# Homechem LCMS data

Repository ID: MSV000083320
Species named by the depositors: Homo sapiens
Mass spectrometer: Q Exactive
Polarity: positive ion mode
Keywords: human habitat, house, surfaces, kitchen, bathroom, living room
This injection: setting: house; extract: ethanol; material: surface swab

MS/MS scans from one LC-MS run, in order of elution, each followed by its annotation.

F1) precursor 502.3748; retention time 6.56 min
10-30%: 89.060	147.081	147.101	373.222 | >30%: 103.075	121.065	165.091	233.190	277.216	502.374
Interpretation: Likely formula C27H48O7 ([M+NH4]+, ion C27H52NO7+). Class: Benzene and substituted derivatives.
Possible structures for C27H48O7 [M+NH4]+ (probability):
- COCCOCCOCCOCCOCCOCCOc1ccc(C(C)(C)CC(C)(C)C)cc1 (in silico), p=19%
- CCCCCCCCc1ccc(OCCOCCOCCOCCOCCOCCOC)cc1, p=6%
- not listed, p=75%
Peak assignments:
- m/z 502.374 precursor
- m/z 373.222 C19H33O7+ (loss of C8H19N)
- m/z 233.190 C16H25O+
- m/z 165.091 C10H13O2+
- m/z 147.101 C7H15O3+
- m/z 147.081 C10H11O+
- m/z 121.065 C8H9O+
- m/z 103.075 C5H11O2+

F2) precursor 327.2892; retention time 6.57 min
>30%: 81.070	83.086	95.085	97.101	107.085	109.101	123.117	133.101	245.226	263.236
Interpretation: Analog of FA 18:2 ethyl ester; mass difference +18.0106, +H2O. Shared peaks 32, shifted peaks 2. Ion formula C20H39O3+. Probably water added: a hydrated form, or a less dehydrated ion of the same compound; the site is not known. Treat the relationship as a lead only.
Peak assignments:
- m/z 263.236 C18H31O+ (loss of C2H8O2)
- m/z 245.226 C18H29+ (loss of C2H10O3)
- m/z 133.101 C10H13+ (loss of C10H26O3)
- m/z 123.117 C9H15+
- m/z 109.101 C8H13+
- m/z 107.085 C8H11+
- m/z 97.101 C7H13+
- m/z 95.085 C7H11+
- m/z 83.086 C6H11+
- m/z 81.070 C6H9+

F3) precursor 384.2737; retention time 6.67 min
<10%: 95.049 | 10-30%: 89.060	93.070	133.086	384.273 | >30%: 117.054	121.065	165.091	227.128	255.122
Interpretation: Likely formula C21H34O5 ([M+NH4]+, ion C21H38NO5+).
Peak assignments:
- m/z 384.273 precursor
- m/z 255.122 C13H19O5+ (loss of C8H19N)
- m/z 227.128 C12H19O4+ (loss of C9H19NO)
- m/z 165.091 C10H13O2+
- m/z 121.065 C8H9O+
- m/z 117.054 C5H9O3+
- m/z 95.049 C6H7O+
- m/z 93.070 C7H9+

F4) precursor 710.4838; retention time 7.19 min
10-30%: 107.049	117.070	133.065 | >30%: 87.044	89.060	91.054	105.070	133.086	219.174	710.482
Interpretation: Tentative composition C39H68NO10+.
Peak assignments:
- m/z 710.482 precursor
- m/z 219.174 C15H23O+
- m/z 133.065 C9H9O+
- m/z 117.070 C9H9+
- m/z 107.049 C7H7O+
- m/z 105.070 C8H9+
- m/z 91.054 C7H7+
- m/z 87.044 C4H7O2+

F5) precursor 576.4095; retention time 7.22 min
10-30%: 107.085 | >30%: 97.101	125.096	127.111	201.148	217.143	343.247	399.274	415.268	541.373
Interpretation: Likely formula C30H54O9 ([M+NH4]+, ion C30H58NO9+).
Peak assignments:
- m/z 541.373 C30H53O8+ (loss of H2O + NH3)
- m/z 415.268 C22H39O7+ (loss of C8H19NO2)
- m/z 399.274 C22H39O6+ (loss of C8H19NO3)
- m/z 343.247 C19H35O5+
- m/z 217.143 C11H21O4+
- m/z 201.148 C11H21O3+
- m/z 127.111 C8H15O+
- m/z 107.085 C8H11+
- m/z 97.101 C7H13+

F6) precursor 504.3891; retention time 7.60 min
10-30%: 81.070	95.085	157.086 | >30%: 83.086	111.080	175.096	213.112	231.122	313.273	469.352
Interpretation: Composition C27H54NO7+; not identified further. Class: Glycerolipids.
Peak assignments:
- m/z 469.352 C27H49O6+ (loss of H2O + NH3)
- m/z 313.273 C19H37O3+ (loss of C8H17NO4)
- m/z 231.122 C11H19O5+
- m/z 213.112 C11H17O4+
- m/z 175.096 C8H15O4+
- m/z 157.086 C8H13O3+
- m/z 111.080 C7H11O+
- m/z 95.085 C7H11+
- m/z 83.086 C6H11+
- m/z 81.070 C6H9+

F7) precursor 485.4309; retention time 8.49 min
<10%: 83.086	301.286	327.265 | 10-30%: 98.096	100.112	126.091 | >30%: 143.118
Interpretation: Composition C28H57N2O4+; not identified further. Class: Carboxylic acids and derivatives.
Peak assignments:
- m/z 327.265 C18H35N2O3+ (loss of C10H22O)
- m/z 143.118 C7H15N2O+
- m/z 126.091 C7H12NO+
- m/z 100.112 C6H14N+
- m/z 98.096 C6H12N+
- m/z 83.086 C6H11+
